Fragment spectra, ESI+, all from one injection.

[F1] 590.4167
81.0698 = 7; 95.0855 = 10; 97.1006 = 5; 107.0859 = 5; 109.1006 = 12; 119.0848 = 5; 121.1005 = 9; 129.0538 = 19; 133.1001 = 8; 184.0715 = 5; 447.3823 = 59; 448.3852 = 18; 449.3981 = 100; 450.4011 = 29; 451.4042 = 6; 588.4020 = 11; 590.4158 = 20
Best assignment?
Composition C31H61NO7P+; not identified further. (p = 0.95). Observed at 874 s.
Fragment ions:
- 81.0698 C6H9+
- 95.0855 C7H11+
- 97.1006 C7H13+
- 107.0859 C8H11+
- 109.1006 C8H13+
- 119.0848 C9H11+
- 121.1005 C9H13+
- 129.0538 C6H9O3+
- 133.1001 C10H13+
- 447.3823 C29H51O3+
- 449.3981 C29H53O3+
- 590.4158 C31H61NO7P+ precursor

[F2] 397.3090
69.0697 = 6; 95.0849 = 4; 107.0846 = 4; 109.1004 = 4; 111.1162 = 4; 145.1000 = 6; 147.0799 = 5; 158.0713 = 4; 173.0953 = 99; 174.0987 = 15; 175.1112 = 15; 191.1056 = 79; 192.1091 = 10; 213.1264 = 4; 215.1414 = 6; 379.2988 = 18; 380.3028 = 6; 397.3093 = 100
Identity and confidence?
C27H41O2+; most likely C27H40O2 as [M+H]+. No structure assigned. (p = 0.86). Observed at 864 s.
Structure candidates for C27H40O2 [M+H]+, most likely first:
- CC(C)=CCCC(C)C1CCC2C3=C(CCC21C)C1(C)CCC(O)CC1=CC3=O (in silico), p=0.13
- something else, p=0.87
Fragment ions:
- 69.0697 C5H9+
- 95.0849 C7H11+
- 145.1000 C11H13+
- 147.0799 C10H11O+
- 173.0953 C12H13O+
- 175.1112 C12H15O+
- 191.1056 C12H15O2+
- 215.1414 C15H19O+
- 379.2988 C27H39O+
- 397.3093 C27H41O2+ precursor

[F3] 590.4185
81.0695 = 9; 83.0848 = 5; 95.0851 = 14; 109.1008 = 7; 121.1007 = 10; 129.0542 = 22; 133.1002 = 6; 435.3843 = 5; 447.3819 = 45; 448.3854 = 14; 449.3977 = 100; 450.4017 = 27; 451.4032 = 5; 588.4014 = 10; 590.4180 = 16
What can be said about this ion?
Composition C31H61NO7P+; not identified further. (p = 0.95). Observed at 872 s.
Fragment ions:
- 81.0695 C6H9+
- 83.0848 C6H11+
- 95.0851 C7H11+
- 109.1008 C8H13+
- 121.1007 C9H13+
- 129.0542 C6H9O3+
- 133.1002 C10H13+
- 435.3843 C28H51O3+
- 447.3819 C29H51O3+
- 449.3977 C29H53O3+
- 590.4180 C31H61NO7P+ precursor

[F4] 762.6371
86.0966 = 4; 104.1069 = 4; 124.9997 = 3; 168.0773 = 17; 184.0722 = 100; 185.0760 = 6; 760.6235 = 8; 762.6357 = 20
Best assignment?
ether phosphatidylcholine; PC O-35:0; C43H88NO7P; [M+H]+. Observed at 881 s.
Fragment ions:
- 104.1069 C5H14NO+
- 168.0773 C5H15NO3P+
- 762.6357 C43H89NO7P+ precursor

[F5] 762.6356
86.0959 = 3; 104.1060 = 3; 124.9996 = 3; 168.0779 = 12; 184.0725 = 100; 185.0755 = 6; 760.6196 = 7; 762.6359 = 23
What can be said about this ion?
[M+H]+ of PC O-35:0, C43H88NO7P (rule-based lipid annotation). Observed at 875 s.
Fragment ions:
- 168.0779 C5H15NO3P+
- 762.6359 C43H89NO7P+ precursor

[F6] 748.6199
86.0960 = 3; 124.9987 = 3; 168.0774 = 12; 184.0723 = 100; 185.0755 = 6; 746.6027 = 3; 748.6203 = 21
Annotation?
ether phosphatidylcholine; PC O-34:0; C42H86NO7P; [M+H]+. Observed at 881 s.
Fragment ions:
- 168.0774 C5H15NO3P+
- 748.6203 C42H87NO7P+ precursor

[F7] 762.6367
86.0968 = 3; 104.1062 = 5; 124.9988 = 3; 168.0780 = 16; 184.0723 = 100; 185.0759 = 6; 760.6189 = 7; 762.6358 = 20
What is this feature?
[M+H]+ of PC O-35:0, C43H88NO7P (rule-based lipid annotation). Observed at 872 s.
Fragment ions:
- 104.1062 C5H14NO+
- 168.0780 C5H15NO3P+
- 762.6358 C43H89NO7P+ precursor

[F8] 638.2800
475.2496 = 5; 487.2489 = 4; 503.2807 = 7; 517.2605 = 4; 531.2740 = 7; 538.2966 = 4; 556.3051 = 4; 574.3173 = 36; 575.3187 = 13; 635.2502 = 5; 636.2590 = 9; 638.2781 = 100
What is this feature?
No confident match or formula. Observed at 869 s.

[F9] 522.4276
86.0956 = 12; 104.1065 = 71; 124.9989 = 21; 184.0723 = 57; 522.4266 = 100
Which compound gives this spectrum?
Composition C28H61NO5P+; not identified further. Likely class: Glycerophospholipids. (p = 0.99). Observed at 862 s.
Fragment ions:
- 86.0956 C5H12N+
- 104.1065 C5H14NO+
- 124.9989 C2H6O4P+
- 522.4266 C28H61NO5P+ precursor

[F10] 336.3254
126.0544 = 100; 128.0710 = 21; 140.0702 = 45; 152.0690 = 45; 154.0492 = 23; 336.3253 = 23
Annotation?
Not annotated. Observed at 869 s.

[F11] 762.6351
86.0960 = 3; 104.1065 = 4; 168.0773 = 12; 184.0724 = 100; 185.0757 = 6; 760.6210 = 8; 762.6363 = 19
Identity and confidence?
Level 3: PC O-35:0 | C43H88NO7P | [M+H]+. Observed at 880 s.
Fragment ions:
- 168.0773 C5H15NO3P+
- 762.6363 C43H89NO7P+ precursor

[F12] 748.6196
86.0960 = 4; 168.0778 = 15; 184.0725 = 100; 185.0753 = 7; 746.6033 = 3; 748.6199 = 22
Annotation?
[M+H]+ of PC O-34:0, C42H86NO7P (rule-based lipid annotation). Observed at 874 s.
Fragment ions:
- 86.0960 C5H12N+
- 168.0778 C5H15NO3P+
- 748.6199 C42H87NO7P+ precursor

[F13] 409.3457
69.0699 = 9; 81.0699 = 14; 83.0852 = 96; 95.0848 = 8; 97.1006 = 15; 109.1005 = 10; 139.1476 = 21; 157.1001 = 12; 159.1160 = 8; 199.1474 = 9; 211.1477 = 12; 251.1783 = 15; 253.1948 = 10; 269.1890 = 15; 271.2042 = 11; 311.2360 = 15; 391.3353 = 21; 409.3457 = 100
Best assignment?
Composition C29H45O+; not identified further. Likely class: Steroids and steroid derivatives. (p = 0.99). Observed at 862 s.
Fragment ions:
- 69.0699 C5H9+
- 81.0699 C6H9+
- 83.0852 C6H11+
- 95.0848 C7H11+
- 97.1006 C7H13+
- 109.1005 C8H13+
- 139.1476 C10H19+
- 157.1001 C12H13+
- 159.1160 C12H15+
- 199.1474 C15H19+
- 211.1477 C16H19+
- 251.1783 C19H23+
- 253.1948 C19H25+
- 269.1890 C19H25O+
- 271.2042 C19H27O+
- 311.2360 C22H31O+
- 391.3353 C29H43+
- 409.3457 C29H45O+ precursor

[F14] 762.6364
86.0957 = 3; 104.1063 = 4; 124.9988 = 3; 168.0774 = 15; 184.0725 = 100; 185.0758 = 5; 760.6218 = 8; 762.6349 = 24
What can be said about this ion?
ether phosphatidylcholine; PC O-35:0; C43H88NO7P; [M+H]+. Observed at 877 s.
Fragment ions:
- 104.1063 C5H14NO+
- 168.0774 C5H15NO3P+
- 762.6349 C43H89NO7P+ precursor

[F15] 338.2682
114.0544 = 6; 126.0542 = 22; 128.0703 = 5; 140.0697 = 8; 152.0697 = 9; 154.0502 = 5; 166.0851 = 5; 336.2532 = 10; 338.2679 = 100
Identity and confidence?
Level 3: C20H35NO3 | [M+H]+ | CCCCCCCCCCCCCC(=O)c1c(O)c(C)n(C)c1O or isomer Branching and double-bond position are not determined by this spectrum. Observed at 882 s.
Fragment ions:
- 114.0544 C5H8NO2+
- 126.0542 C6H8NO2+
- 128.0703 C6H10NO2+
- 140.0697 C7H10NO2+
- 152.0697 C8H10NO2+
- 154.0502 C7H8NO3+
- 166.0851 C9H12NO2+
- 338.2679 C20H36NO3+ precursor

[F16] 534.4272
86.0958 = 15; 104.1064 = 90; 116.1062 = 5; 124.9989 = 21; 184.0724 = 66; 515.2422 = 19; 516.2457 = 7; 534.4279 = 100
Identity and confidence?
Composition C29H61NO5P+; not identified further. (p = 0.96). Observed at 871 s.
Fragment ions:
- 86.0958 C5H12N+
- 104.1064 C5H14NO+
- 116.1062 C6H14NO+
- 124.9989 C2H6O4P+
- 534.4279 C29H61NO5P+ precursor

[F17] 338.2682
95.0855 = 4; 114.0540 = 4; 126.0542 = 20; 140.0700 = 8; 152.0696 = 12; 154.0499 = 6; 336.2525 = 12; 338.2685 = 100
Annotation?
[M+H]+ of C20H35NO3; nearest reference Cn1c(C)c(O)c(C(=O)CCCCCCCCCCCCC)c1O, or a close isomer. Chain, branch and double-bond positions are not determined. Observed at 875 s.
Fragment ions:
- 95.0855 C7H11+
- 114.0540 C5H8NO2+
- 126.0542 C6H8NO2+
- 140.0700 C7H10NO2+
- 152.0696 C8H10NO2+
- 154.0499 C7H8NO3+
- 338.2685 C20H36NO3+ precursor

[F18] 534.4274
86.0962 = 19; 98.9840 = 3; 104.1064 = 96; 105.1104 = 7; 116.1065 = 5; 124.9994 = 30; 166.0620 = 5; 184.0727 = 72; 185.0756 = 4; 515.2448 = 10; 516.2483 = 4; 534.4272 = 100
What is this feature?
Composition C29H61NO5P+; not identified further. (p = 0.96). Observed at 872 s.
Fragment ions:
- 86.0962 C5H12N+
- 104.1064 C5H14NO+
- 116.1065 C6H14NO+
- 124.9994 C2H6O4P+
- 166.0620 C5H13NO3P+
- 534.4272 C29H61NO5P+ precursor

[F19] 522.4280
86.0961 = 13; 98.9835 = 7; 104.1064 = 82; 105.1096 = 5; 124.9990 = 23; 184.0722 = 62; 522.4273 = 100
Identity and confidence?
Composition C28H61NO5P+; not identified further. (p = 0.99). Observed at 864 s.
Fragment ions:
- 86.0961 C5H12N+
- 98.9835 H4O4P+
- 104.1064 C5H14NO+
- 124.9990 C2H6O4P+
- 522.4273 C28H61NO5P+ precursor

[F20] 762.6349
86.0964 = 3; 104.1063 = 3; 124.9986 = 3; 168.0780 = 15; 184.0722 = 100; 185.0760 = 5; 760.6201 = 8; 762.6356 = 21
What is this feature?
Level 3: PC O-35:0 | C43H88NO7P | [M+H]+. Observed at 873 s.
Fragment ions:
- 168.0780 C5H15NO3P+
- 762.6356 C43H89NO7P+ precursor

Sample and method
Species: Dictyonella (sponge)
Study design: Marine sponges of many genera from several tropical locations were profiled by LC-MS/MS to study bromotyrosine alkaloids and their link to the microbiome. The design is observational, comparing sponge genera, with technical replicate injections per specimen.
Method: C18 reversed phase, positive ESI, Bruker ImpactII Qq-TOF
Material: frozen sponge tissue
Extract: dichloromethane-methanol (1:1)
Setting: Solomon Islands
Data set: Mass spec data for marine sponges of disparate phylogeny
